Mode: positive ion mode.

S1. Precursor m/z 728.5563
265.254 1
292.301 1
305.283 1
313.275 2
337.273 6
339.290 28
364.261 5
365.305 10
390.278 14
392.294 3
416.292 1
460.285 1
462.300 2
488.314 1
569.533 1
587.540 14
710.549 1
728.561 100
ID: Likely formula C41H78NO7P ([M+H]+, ion C41H79NO7P+). Class: Glycerophospholipids. It comes off at 7.2 min.
Peaks: 728.561: precursor; 710.549: C41H77NO6P+ (H2O lost); 587.540: C39H71O3+ (C2H8NO4P lost); 462.300: C23H45NO6P+; 416.292: C22H43NO4P+; 365.305: C23H41O3+; 364.261: C18H39NO4P+; 339.290: C21H39O3+; 337.273: C21H37O3+; 313.275: C19H37O3+

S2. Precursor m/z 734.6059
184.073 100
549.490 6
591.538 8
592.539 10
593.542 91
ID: [M+H]+ of PC O-33:0, C41H84NO7P (rule-based lipid annotation). It comes off at 7.0 min.
Peaks: 184.073: C5H15NO4P+

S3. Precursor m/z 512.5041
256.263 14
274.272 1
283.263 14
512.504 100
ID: The ion is C32H66NO3+. Class: Fatty Acyls. It comes off at 7.5 min.
Candidates for C32H65NO3 [M+H]+, with the chance of each: 2-[dodecyl(2-hydroxyethyl)amino]ethyl hexadecanoate, CCCCCCCCCCCCCCCC(=O)OCCN(CCO)CCCCCCCCCCCC (11%); other (89%)
Peaks: 512.504: precursor; 283.263: C18H35O2+; 256.263: C16H34NO+

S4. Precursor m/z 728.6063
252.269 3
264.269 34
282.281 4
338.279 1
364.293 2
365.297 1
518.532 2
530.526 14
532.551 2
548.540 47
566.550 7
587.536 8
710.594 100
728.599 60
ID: Head-group and chain ions give hexosylceramide: HexCer 18:1;O2/18:0, C42H81NO8, [M+H]+. It comes off at 6.8 min.
Peaks: 728.599: precursor; 710.594: C42H80NO7+ (H2O lost); 566.550: C36H72NO3+ (C6H10O5 lost); 548.540: C36H70NO2+ (C6H12O6 lost); 282.281: C18H36NO+; 264.269: C18H34N+

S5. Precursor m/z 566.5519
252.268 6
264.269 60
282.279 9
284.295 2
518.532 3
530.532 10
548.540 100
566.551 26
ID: Lipid: Cer 18:1;O2/18:0 (C36H71NO3, [M+H]+). It comes off at 7.4 min.
Peaks: 566.551: precursor; 548.540: C36H70NO2+ (H2O lost); 530.532: C36H68NO+ (2 H2O lost); 282.279: C18H36NO+; 264.269: C18H34N+; 252.268: C17H34N+

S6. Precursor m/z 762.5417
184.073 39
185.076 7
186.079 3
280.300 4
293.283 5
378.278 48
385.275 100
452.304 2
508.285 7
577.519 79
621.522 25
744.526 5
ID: The ion is C44H77NO7P+. Class: Glycerophospholipids. It comes off at 6.8 min.
Peaks: 577.519: C37H69O4+ (C7H8NO3P lost); 385.275: C25H37O3+; 293.283: C20H37O+; 184.073: C5H15NO4P+

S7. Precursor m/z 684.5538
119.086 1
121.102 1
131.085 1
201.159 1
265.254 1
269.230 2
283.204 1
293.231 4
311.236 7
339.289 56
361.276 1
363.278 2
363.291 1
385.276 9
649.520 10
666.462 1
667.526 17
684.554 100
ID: DG 18:1_22:6, C43H70O5, [M+NH4]+; diacylglycerol by its class-specific fragments. It comes off at 7.5 min.
Peaks: 684.554: precursor; 667.526: C43H71O5+ (NH3 lost); 649.520: C43H69O4+ (H2O + NH3 lost); 339.289: C21H39O3+; 311.236: C22H31O+; 293.231: C15H33O5+

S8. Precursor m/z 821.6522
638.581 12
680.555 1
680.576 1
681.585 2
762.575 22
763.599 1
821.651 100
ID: Likely formula C46H91N2O6P ([M+Na]+, ion C46H91N2NaO6P+). Class: Sphingolipids. It comes off at 7.4 min.
Peaks: 821.651: precursor; 763.599: C44H85NaO6P+ (C2H6N2 lost); 762.575: C43H82NNaO6P+ (C3H9N lost)

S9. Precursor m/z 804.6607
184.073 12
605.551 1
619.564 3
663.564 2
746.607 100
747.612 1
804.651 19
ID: Unknown. It comes off at 7.0 min.

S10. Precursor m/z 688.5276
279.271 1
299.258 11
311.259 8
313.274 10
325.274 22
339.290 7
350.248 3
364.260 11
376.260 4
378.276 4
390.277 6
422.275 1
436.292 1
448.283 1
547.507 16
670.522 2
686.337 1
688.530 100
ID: Likely formula C38H74NO7P ([M+H]+, ion C38H75NO7P+). Class: Glycerophospholipids. It comes off at 6.8 min.
Peaks: 688.530: precursor; 547.507: C36H67O3+ (C2H8NO4P lost); 390.277: C20H41NO4P+; 378.276: C19H41NO4P+; 376.260: C19H39NO4P+; 364.260: C18H39NO4P+; 350.248: C24H32NO+; 339.290: C21H39O3+; 325.274: C20H37O3+; 313.274: C19H37O3+; 311.259: C19H35O3+; 299.258: C18H35O3+

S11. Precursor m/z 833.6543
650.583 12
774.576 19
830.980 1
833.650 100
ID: [M+Na]+ of SM 42:3;O2, C47H91N2O6P. It comes off at 7.2 min.
Peaks: 833.650: precursor; 774.576: C44H82NNaO6P+ (C3H9N lost)

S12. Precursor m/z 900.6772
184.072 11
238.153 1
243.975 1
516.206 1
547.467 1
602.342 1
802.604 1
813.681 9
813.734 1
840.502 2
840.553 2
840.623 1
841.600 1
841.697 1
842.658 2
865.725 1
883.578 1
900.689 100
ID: No confident match or formula. It comes off at 7.5 min.

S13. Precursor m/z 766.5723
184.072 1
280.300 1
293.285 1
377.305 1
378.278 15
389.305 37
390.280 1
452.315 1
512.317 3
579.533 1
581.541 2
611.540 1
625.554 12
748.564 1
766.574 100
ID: The ion is C44H81NO7P+. Class: Glycerophospholipids. It comes off at 7.3 min.
Peaks: 766.574: precursor; 625.554: C42H73O3+ (C2H8NO4P lost); 389.305: C25H41O3+

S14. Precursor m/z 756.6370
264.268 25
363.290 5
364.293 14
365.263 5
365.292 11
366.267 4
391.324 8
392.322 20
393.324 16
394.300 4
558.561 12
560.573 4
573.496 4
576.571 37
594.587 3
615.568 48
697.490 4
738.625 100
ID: [M+H]+ of HexCer 38:1;O2, C44H85NO8. It comes off at 7.4 min.
Peaks: 738.625: C44H84NO7+ (H2O lost); 615.568: C41H75O3+ (C3H11NO5 lost); 576.571: C38H74NO2+ (C6H12O6 lost); 560.573: C38H74NO+ (C6H12O7 lost); 558.561: C38H72NO+ (C6H14O7 lost); 393.324: C24H43NO3+•; 365.292: C22H39NO3+•; 363.290: C23H39O3+; 264.268: C18H34N+

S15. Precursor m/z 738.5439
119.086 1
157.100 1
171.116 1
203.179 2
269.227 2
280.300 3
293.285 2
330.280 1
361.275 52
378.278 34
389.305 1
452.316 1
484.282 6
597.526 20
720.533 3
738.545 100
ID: Likely formula C42H76NO7P ([M+H]+, ion C42H77NO7P+). Class: Glycerophospholipids. It comes off at 6.8 min.
Peaks: 738.545: precursor; 720.533: C42H75NO6P+ (H2O lost); 597.526: C40H69O3+ (C2H8NO4P lost); 484.282: C25H43NO6P+; 361.275: C23H37O3+; 293.285: C20H37O+; 280.300: C19H38N+; 203.179: C15H23+

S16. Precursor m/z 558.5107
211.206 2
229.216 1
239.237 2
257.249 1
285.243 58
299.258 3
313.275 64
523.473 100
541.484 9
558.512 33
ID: [M+NH4]+ of DG 14:0_16:0, C33H64O5 (rule-based lipid annotation). It comes off at 7.3 min.
Peaks: 558.512: precursor; 541.484: C33H65O5+ (NH3 lost); 523.473: C33H63O4+ (H2O + NH3 lost); 313.275: C19H37O3+; 285.243: C17H33O3+

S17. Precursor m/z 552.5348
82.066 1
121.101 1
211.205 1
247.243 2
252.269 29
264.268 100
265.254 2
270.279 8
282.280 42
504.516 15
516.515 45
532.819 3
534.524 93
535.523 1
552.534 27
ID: Cer 18:1;O2/17:0, C35H69NO3, [M+H]+; ceramide by its class-specific fragments. It comes off at 7.1 min.
Peaks: 552.534: precursor; 534.524: C35H68NO2+ (H2O lost); 516.515: C35H66NO+ (2 H2O lost); 504.516: C34H66NO+ (CH4O2 lost); 282.280: C18H36NO+; 270.279: C17H36NO+; 264.268: C18H34N+; 252.269: C17H34N+

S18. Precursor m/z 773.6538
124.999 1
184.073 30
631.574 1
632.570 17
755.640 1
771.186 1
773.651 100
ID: [M+H]+ of SM 39:1;O2, C44H89N2O6P (rule-based lipid annotation). It comes off at 7.4 min.
Peaks: 773.651: precursor; 755.640: C44H88N2O5P+ (H2O lost); 184.073: C5H15NO4P+

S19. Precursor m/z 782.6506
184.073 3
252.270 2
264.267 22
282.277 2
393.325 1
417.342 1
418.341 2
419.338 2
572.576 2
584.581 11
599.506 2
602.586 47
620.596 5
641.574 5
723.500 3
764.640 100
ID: Likely formula C46H87NO8 ([M+H]+, ion C46H88NO8+). Class: Sphingolipids. It comes off at 7.4 min.
Peaks: 764.640: C46H86NO7+ (H2O lost); 641.574: C39H77O6+ (C7H11NO2 lost); 620.596: C40H78NO3+ (C6H10O5 lost); 602.586: C40H76NO2+ (C6H12O6 lost); 264.267: C18H34N+

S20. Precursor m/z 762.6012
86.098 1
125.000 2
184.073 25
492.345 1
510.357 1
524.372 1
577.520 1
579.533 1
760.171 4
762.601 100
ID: [M+H]+ of PC 34:0, C42H84NO8P (rule-based lipid annotation). Sum composition; the individual chains are not resolved. It comes off at 7.1 min.
Peaks: 762.601: precursor; 184.073: C5H15NO4P+; 125.000: C2H6O4P+

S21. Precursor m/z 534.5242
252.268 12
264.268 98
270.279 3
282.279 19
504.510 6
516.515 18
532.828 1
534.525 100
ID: The ion is C35H68NO2+. Class: Sphingolipids. It comes off at 7.1 min.
Peaks: 534.525: precursor; 516.515: C35H66NO+ (H2O lost); 282.279: C18H36NO+; 264.268: C18H34N+; 252.268: C17H34N+

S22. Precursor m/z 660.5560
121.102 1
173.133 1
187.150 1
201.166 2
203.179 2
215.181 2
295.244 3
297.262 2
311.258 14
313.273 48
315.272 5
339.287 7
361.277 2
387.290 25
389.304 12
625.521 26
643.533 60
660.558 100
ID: Fragments are those of a diacylglycerol. Mass fits DG 38:5, C41H70O5, as [M+NH4]+. It comes off at 7.5 min.
Peaks: 660.558: precursor; 625.521: C41H69O4+ (H2O + NH3 lost); 389.304: C25H41O3+; 387.290: C25H39O3+; 313.273: C19H37O3+; 311.258: C19H35O3+

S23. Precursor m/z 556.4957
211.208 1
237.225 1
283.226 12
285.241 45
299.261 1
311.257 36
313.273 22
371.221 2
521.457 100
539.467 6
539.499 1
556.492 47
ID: Lipid: DG 30:1 (C33H62O5, [M+NH4]+). It comes off at 6.9 min.
Peaks: 556.492: precursor; 539.467: C33H63O5+ (NH3 lost); 521.457: C33H61O4+ (H2O + NH3 lost); 313.273: C19H37O3+; 311.257: C19H35O3+; 285.241: C17H33O3+; 283.226: C17H31O3+

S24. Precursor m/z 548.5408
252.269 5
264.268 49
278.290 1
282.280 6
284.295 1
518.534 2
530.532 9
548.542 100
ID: The ion is C36H70NO2+. Class: Sphingolipids. It comes off at 7.4 min.
Peaks: 548.542: precursor; 282.280: C18H36NO+; 264.268: C18H34N+; 252.269: C17H34N+

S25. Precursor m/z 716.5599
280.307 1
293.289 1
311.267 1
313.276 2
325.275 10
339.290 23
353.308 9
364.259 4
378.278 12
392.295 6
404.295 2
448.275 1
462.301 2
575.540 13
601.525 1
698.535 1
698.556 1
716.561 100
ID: Likely formula C40H78NO7P ([M+H]+, ion C40H79NO7P+). Class: Glycerophospholipids. It comes off at 7.3 min.
Peaks: 716.561: precursor; 575.540: C38H71O3+ (C2H8NO4P lost); 392.295: C27H38NO+; 364.259: C18H39NO4P+; 353.308: C25H39N+•; 339.290: C21H39O3+; 325.275: C20H37O3+

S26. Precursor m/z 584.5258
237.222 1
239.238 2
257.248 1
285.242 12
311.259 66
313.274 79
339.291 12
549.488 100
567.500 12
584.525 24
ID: DG 16:0_16:1, C35H66O5, [M+NH4]+; diacylglycerol by its class-specific fragments. It comes off at 7.4 min.
Peaks: 584.525: precursor; 567.500: C35H67O5+ (NH3 lost); 549.488: C35H65O4+ (H2O + NH3 lost); 339.291: C21H39O3+; 313.274: C19H37O3+; 311.259: C19H35O3+; 285.242: C17H33O3+

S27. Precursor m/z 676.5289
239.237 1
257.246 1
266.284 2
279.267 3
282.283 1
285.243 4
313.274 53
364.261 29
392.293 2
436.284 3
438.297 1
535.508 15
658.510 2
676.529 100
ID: C37H74NO7P, [M+H]+: PE O-32:1 or an isomer (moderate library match). (ether phosphatidylethanolamine). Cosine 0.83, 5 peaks. It comes off at 7.0 min.
Peaks: 676.529: precursor; 392.293: C20H43NO4P+; 364.261: C18H39NO4P+; 313.274: C19H37O3+; 285.243: C17H33O3+; 266.284: C18H36N+; 239.237: C16H31O+

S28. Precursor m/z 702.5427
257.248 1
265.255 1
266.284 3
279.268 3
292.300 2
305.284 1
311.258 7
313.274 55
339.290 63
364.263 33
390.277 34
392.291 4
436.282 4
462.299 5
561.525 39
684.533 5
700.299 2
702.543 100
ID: Likely formula C39H76NO7P ([M+H]+, ion C39H77NO7P+). Class: Glycerophospholipids. It comes off at 7.1 min.
Peaks: 702.543: precursor; 684.533: C39H75NO6P+ (H2O lost); 561.525: C37H69O3+ (C2H8NO4P lost); 462.299: C23H45NO6P+; 436.282: C21H43NO6P+; 392.291: C20H43NO4P+; 390.277: C20H41NO4P+; 339.290: C21H39O3+; 313.274: C19H37O3+; 311.258: C19H35O3+; 279.268: C19H35O+

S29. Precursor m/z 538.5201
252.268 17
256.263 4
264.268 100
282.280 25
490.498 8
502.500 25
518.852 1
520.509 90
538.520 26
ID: Fragments are those of a ceramide. Mass fits Cer 18:1;O2/16:0, C34H67NO3, as [M+H]+. Double-bond positions are not determined. It comes off at 6.8 min.
Peaks: 538.520: precursor; 520.509: C34H66NO2+ (H2O lost); 502.500: C34H64NO+ (2 H2O lost); 490.498: C33H64NO+ (CH4O2 lost); 282.280: C18H36NO+; 264.268: C18H34N+; 256.263: C16H34NO+; 252.268: C17H34N+

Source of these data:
Organism or sample type: Mus musculus
Run details: genotype: RAGE knockout; material: macrophages; method: QTOF positive mode; treatment: adipocyte conditioned medium, BSA
Dataset: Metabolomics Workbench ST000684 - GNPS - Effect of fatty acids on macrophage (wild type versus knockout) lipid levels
Keywords: Metabolomics Workbench, ST000684, MS analysis
Repository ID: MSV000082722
